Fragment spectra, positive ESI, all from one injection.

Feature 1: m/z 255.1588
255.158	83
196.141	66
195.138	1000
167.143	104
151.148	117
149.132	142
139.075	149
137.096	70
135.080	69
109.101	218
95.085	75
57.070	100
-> Ion C14H23O4+, likely [M+H]+ of C14H22O4; structure open. Eluted at 4.8 min.
Peak assignments: 57.070 C4H9+; 95.085 C7H11+; 109.101 C8H13+; 135.080 C9H11O+; 137.096 C9H13O+; 139.075 C8H11O2+; 149.132 C11H17+; 151.148 C11H19+; 167.143 C11H19O+ (loss of C3H4O3); 195.138 C12H19O2+ (loss of C2H4O2); 255.158 C14H23O4+ precursor

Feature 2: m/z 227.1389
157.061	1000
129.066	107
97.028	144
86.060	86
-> Ion C11H19N2O3+, likely [M+H]+ of C11H18N2O3; structure open. Class: Azolidines. Eluted at 4.8 min.
Peak assignments: 86.060 C4H8NO+; 97.028 C5H5O2+; 129.066 C5H9N2O2+ (loss of C6H10O); 157.061 C6H9N2O3+ (loss of C5H10)
Ranked candidates for C11H18N2O3 [M+H]+: pentobarbital, CCCC(C)C1(CC)C(=O)NC(=O)NC1=O, p=30%; 5-ethyl-5-pentan-3-yl-1,3-diazinane-2,4,6-trione, CCC(CC)C1(CC)C(=O)NC(=O)NC1=O, p=7%; Amobarbital, CCC1(CCC(C)C)C(=O)N=C(O)NC1=O, p=4%; 5-ethyl-5-(2-methylbutan-2-yl)-1,3-diazinane-2,4,6-trione, CCC(C)(C)C1(CC)C(=O)NC(=O)NC1=O, p=3%; something else, p=56%

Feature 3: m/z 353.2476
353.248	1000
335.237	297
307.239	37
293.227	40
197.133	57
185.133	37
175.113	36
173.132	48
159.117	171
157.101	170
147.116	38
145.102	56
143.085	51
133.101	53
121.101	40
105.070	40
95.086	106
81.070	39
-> Tentative composition C24H33O2+. Eluted at 4.9 min.
Peak assignments: 81.070 C6H9+; 95.086 C7H11+; 105.070 C8H9+; 121.101 C9H13+; 133.101 C10H13+; 143.085 C11H11+; 145.102 C11H13+; 147.116 C11H15+; 157.101 C12H13+; 159.117 C12H15+; 173.132 C13H17+; 185.133 C14H17+; 197.133 C15H17+; 335.237 C24H31O+ (loss of H2O); 353.248 C24H33O2+ precursor

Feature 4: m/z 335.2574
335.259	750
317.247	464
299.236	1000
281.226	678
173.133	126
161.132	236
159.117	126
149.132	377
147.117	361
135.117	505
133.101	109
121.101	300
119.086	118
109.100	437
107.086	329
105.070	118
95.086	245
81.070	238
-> C21H34O3, [M+H]+: 11-Keto-pregnanediol or an isomer (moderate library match). CC(O)C1CCC2C3CCC4CC(O)CCC4(C)C3C(=O)CC12C. Compound class: Steroids and steroid derivatives. Eluted at 4.9 min.
Peak assignments: 95.086 C7H11+; 105.070 C8H9+; 107.086 C8H11+; 109.100 C8H13+; 119.086 C9H11+; 121.101 C9H13+; 133.101 C10H13+; 135.117 C10H15+; 147.117 C11H15+; 149.132 C11H17+; 159.117 C12H15+; 161.132 C12H17+; 173.133 C13H17+; 281.226 C21H29+ (loss of 3 H2O); 299.236 C21H31O+ (loss of 2 H2O); 317.247 C21H33O2+ (loss of H2O); 335.259 C21H35O3+ precursor

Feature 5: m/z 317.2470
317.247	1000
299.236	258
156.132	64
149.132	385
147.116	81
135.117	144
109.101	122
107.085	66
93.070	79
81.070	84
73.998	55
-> Composition C21H33O2+; not identified further. Eluted at 4.9 min.
Peak assignments: 81.070 C6H9+; 93.070 C7H9+; 107.085 C8H11+; 109.101 C8H13+; 135.117 C10H15+; 147.116 C11H15+; 149.132 C11H17+; 299.236 C21H31O+ (loss of H2O); 317.247 C21H33O2+ precursor

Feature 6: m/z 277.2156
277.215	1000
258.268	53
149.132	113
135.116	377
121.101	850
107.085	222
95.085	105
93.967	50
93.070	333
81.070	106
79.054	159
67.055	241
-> Composition C18H29O2+; not identified further. Class: Fatty Acyls. Eluted at 5.0 min.
Peak assignments: 67.055 C5H7+; 79.054 C6H7+; 81.070 C6H9+; 93.070 C7H9+; 95.085 C7H11+; 107.085 C8H11+; 121.101 C9H13+; 135.116 C10H15+; 149.132 C11H17+; 277.215 C18H29O2+ precursor

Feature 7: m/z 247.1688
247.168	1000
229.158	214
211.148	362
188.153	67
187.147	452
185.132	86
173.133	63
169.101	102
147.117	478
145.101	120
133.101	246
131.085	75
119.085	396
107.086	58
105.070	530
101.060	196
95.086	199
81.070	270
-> Composition C16H23O2+; not identified further. Eluted at 5.1 min.
Peak assignments: 81.070 C6H9+; 95.086 C7H11+; 101.060 C5H9O2+; 105.070 C8H9+; 107.086 C8H11+; 119.085 C9H11+; 131.085 C10H11+; 133.101 C10H13+; 145.101 C11H13+; 147.117 C11H15+; 169.101 C13H13+ (loss of C3H10O2); 173.133 C13H17+ (loss of C3H6O2); 185.132 C14H17+ (loss of C2H6O2); 187.147 C14H19+ (loss of C2H4O2); 211.148 C16H19+ (loss of 2 H2O); 229.158 C16H21O+ (loss of H2O); 247.168 C16H23O2+ precursor

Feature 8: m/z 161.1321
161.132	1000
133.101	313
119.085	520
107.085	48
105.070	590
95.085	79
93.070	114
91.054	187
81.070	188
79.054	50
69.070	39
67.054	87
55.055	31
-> Composition C12H17+; not identified further. Eluted at 5.1 min.
Peak assignments: 55.055 C4H7+; 67.054 C5H7+ (loss of C7H10); 69.070 C5H9+ (loss of C7H8); 79.054 C6H7+ (loss of C6H10); 81.070 C6H9+ (loss of C6H8); 91.054 C7H7+ (loss of C5H10); 93.070 C7H9+ (loss of C5H8); 95.085 C7H11+ (loss of C5H6); 105.070 C8H9+ (loss of C4H8); 107.085 C8H11+ (loss of C4H6); 119.085 C9H11+ (loss of C3H6); 133.101 C10H13+ (loss of C2H4); 161.132 C12H17+ precursor

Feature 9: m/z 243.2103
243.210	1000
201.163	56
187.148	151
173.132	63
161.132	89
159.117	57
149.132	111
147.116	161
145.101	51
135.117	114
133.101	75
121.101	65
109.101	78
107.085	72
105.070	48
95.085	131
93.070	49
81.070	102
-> Composition C18H27+; not identified further. Eluted at 5.1 min.
Peak assignments: 81.070 C6H9+; 93.070 C7H9+; 95.085 C7H11+; 105.070 C8H9+; 107.085 C8H11+; 109.101 C8H13+; 121.101 C9H13+; 133.101 C10H13+; 135.117 C10H15+; 145.101 C11H13+ (loss of C7H14); 147.116 C11H15+ (loss of C7H12); 149.132 C11H17+ (loss of C7H10); 159.117 C12H15+ (loss of C6H12); 161.132 C12H17+ (loss of C6H10); 173.132 C13H17+ (loss of C5H10); 187.148 C14H19+ (loss of C4H8); 201.163 C15H21+ (loss of C3H6); 243.210 C18H27+ precursor

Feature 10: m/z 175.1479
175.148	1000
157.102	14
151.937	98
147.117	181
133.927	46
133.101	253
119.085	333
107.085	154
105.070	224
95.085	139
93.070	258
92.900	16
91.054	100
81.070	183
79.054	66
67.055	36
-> Composition C13H19+; not identified further. Eluted at 5.1 min.
Peak assignments: 67.055 C5H7+; 79.054 C6H7+ (loss of C7H12); 81.070 C6H9+ (loss of C7H10); 91.054 C7H7+ (loss of C6H12); 93.070 C7H9+ (loss of C6H10); 95.085 C7H11+ (loss of C6H8); 105.070 C8H9+ (loss of C5H10); 107.085 C8H11+ (loss of C5H8); 119.085 C9H11+ (loss of C4H8); 133.101 C10H13+ (loss of C3H6); 147.117 C11H15+ (loss of C2H4); 175.148 C13H19+ precursor

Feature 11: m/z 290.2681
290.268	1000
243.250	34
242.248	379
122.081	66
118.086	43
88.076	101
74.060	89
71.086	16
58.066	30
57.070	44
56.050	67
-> Ion C16H36NO3+, likely [M+H]+ of C16H35NO3; structure open. Class: Organonitrogen compounds. Eluted at 5.1 min.
Peak assignments: 56.050 C3H6N+; 57.070 C4H9+; 58.066 C3H8N+; 71.086 C5H11+; 74.060 C3H8NO+; 88.076 C4H10NO+; 118.086 C5H12NO2+; 122.081 C4H12NO3+; 242.248 C15H32NO+ (loss of CH4O2); 290.268 C16H36NO3+ precursor
Ranked candidates for C16H35NO3 [M+H]+: N,N-bis(2-hydroxyethyl)dodecan-1-amine oxide, CCCCCCCCCCCC[N+]([O-])(CCO)CCO, p=49%; something else, p=51%

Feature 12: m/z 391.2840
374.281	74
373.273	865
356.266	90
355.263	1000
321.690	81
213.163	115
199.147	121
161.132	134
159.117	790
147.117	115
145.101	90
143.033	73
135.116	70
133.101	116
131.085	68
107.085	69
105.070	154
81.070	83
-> Composition C24H39O4+; not identified further. Class: Steroids and steroid derivatives. Eluted at 5.2 min.
Peak assignments: 81.070 C6H9+; 105.070 C8H9+; 107.085 C8H11+; 131.085 C10H11+; 133.101 C10H13+; 135.116 C10H15+; 143.033 C6H7O4+; 145.101 C11H13+; 147.117 C11H15+; 159.117 C12H15+; 161.132 C12H17+; 199.147 C15H19+; 213.163 C16H21+; 355.263 C24H35O2+ (loss of 2 H2O); 373.273 C24H37O3+ (loss of H2O)

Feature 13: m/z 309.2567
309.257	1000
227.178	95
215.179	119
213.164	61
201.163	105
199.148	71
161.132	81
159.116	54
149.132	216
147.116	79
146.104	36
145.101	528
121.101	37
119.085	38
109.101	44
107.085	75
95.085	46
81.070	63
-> Composition C23H33+; not identified further. Possibly formed in the source. Eluted at 5.4 min.
Peak assignments: 81.070 C6H9+; 95.085 C7H11+; 107.085 C8H11+; 109.101 C8H13+; 119.085 C9H11+; 121.101 C9H13+; 145.101 C11H13+; 147.116 C11H15+; 149.132 C11H17+; 159.116 C12H15+; 161.132 C12H17+; 199.148 C15H19+; 201.163 C15H21+; 213.164 C16H21+ (loss of C7H12); 215.179 C16H23+ (loss of C7H10); 227.178 C17H23+ (loss of C6H10); 309.257 C23H33+ precursor

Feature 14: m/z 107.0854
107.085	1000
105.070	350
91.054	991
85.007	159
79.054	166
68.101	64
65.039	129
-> Composition C8H11+; not identified further. Eluted at 5.6 min.
Peak assignments: 65.039 C5H5+ (loss of C3H6); 79.054 C6H7+ (loss of C2H4); 91.054 C7H7+ (loss of CH4); 107.085 C8H11+ precursor
Ranked candidates for C8H12O [M+H-H2O]+: 2,5-dimethylcyclohexa-2,4-dien-1-ol, CC1=CC=C(C)C(O)C1, p=7%; 1,5-dimethylcyclohexa-2,4-dien-1-ol, CC1=CC=CC(C)(O)C1, p=6%; 1,4-dimethylcyclohexa-2,4-dien-1-ol, CC1=CCC(C)(O)C=C1, p=5%; something else, p=82%

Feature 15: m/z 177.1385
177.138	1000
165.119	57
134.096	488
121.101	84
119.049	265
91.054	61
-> Composition C11H17N2+; not identified further. Eluted at 5.7 min.
Peak assignments: 91.054 C7H7+ (loss of C4H10N2); 121.101 C9H13+ (loss of C2H4N2); 134.096 C9H12N+ (loss of C2H5N); 177.138 C11H17N2+ precursor
Ranked candidates for C11H16N2 [M+H]+: 1-methyl-3-phenylpiperazine, CN1CCNC(c2ccccc2)C1, p=15%; 1-(3-Methylphenyl)piperazine, Cc1cccc(N2CCNCC2)c1, p=10%; 1-(4-methylphenyl)piperazine, Cc1ccc(N2CCNCC2)cc1, p=3%; something else, p=72%

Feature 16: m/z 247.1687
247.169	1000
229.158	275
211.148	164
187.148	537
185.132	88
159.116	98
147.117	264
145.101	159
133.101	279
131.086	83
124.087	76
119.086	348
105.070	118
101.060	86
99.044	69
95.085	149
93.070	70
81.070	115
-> Composition C16H23O2+; not identified further. Eluted at 5.7 min.
Peak assignments: 81.070 C6H9+; 93.070 C7H9+; 95.085 C7H11+; 99.044 C5H7O2+; 101.060 C5H9O2+; 105.070 C8H9+; 119.086 C9H11+; 131.086 C10H11+; 133.101 C10H13+; 145.101 C11H13+; 147.117 C11H15+; 159.116 C12H15+ (loss of C4H8O2); 185.132 C14H17+ (loss of C2H6O2); 187.148 C14H19+ (loss of C2H4O2); 211.148 C16H19+ (loss of 2 H2O); 229.158 C16H21O+ (loss of H2O); 247.169 C16H23O2+ precursor

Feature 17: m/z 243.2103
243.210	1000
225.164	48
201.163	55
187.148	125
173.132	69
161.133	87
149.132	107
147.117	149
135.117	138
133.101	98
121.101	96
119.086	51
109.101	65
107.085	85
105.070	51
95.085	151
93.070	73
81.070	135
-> Composition C18H27+; not identified further. Eluted at 5.7 min.
Peak assignments: 81.070 C6H9+; 93.070 C7H9+; 95.085 C7H11+; 105.070 C8H9+; 107.085 C8H11+; 109.101 C8H13+; 119.086 C9H11+; 121.101 C9H13+; 133.101 C10H13+; 135.117 C10H15+; 147.117 C11H15+ (loss of C7H12); 149.132 C11H17+ (loss of C7H10); 161.133 C12H17+ (loss of C6H10); 173.132 C13H17+ (loss of C5H10); 187.148 C14H19+ (loss of C4H8); 201.163 C15H21+ (loss of C3H6); 243.210 C18H27+ precursor

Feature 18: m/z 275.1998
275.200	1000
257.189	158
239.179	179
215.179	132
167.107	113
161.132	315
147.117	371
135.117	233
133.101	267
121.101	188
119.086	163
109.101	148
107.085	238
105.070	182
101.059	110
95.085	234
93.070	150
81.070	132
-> Composition C18H27O2+; not identified further. Eluted at 5.7 min.
Peak assignments: 81.070 C6H9+; 93.070 C7H9+; 95.085 C7H11+; 101.059 C5H9O2+; 105.070 C8H9+; 107.085 C8H11+; 109.101 C8H13+; 119.086 C9H11+; 121.101 C9H13+; 133.101 C10H13+; 135.117 C10H15+; 147.117 C11H15+; 161.132 C12H17+; 167.107 C10H15O2+; 215.179 C16H23+ (loss of C2H4O2); 239.179 C18H23+ (loss of 2 H2O); 257.189 C18H25O+ (loss of H2O); 275.200 C18H27O2+ precursor

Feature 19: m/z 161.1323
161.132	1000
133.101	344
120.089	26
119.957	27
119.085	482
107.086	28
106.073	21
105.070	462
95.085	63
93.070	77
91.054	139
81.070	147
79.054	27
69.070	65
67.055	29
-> Composition C12H17+; not identified further. Eluted at 5.8 min.
Peak assignments: 67.055 C5H7+ (loss of C7H10); 69.070 C5H9+ (loss of C7H8); 79.054 C6H7+ (loss of C6H10); 81.070 C6H9+ (loss of C6H8); 91.054 C7H7+ (loss of C5H10); 93.070 C7H9+ (loss of C5H8); 95.085 C7H11+ (loss of C5H6); 105.070 C8H9+ (loss of C4H8); 107.086 C8H11+ (loss of C4H6); 119.085 C9H11+ (loss of C3H6); 133.101 C10H13+ (loss of C2H4); 161.132 C12H17+ precursor

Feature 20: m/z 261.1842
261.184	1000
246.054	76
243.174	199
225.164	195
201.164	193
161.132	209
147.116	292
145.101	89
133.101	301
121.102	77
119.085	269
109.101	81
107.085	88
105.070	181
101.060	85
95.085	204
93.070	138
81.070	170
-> Composition C17H25O2+; not identified further. Eluted at 5.8 min.
Peak assignments: 81.070 C6H9+; 93.070 C7H9+; 95.085 C7H11+; 101.060 C5H9O2+; 105.070 C8H9+; 107.085 C8H11+; 109.101 C8H13+; 119.085 C9H11+; 121.102 C9H13+; 133.101 C10H13+; 145.101 C11H13+; 147.116 C11H15+; 161.132 C12H17+; 201.164 C15H21+ (loss of C2H4O2); 225.164 C17H21+ (loss of 2 H2O); 243.174 C17H23O+ (loss of H2O); 261.184 C17H25O2+ precursor

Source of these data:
Organism or sample type: Rattus
Acquired on: Q Exactive
Preparation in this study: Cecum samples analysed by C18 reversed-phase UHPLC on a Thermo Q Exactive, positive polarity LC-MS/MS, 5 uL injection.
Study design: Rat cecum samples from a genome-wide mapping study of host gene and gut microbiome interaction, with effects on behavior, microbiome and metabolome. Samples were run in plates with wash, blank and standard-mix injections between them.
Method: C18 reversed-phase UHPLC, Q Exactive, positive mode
Material: cecum
Title: SEED - Rat Cecum
Keywords: SEED, CMI, rat, cecum
Repository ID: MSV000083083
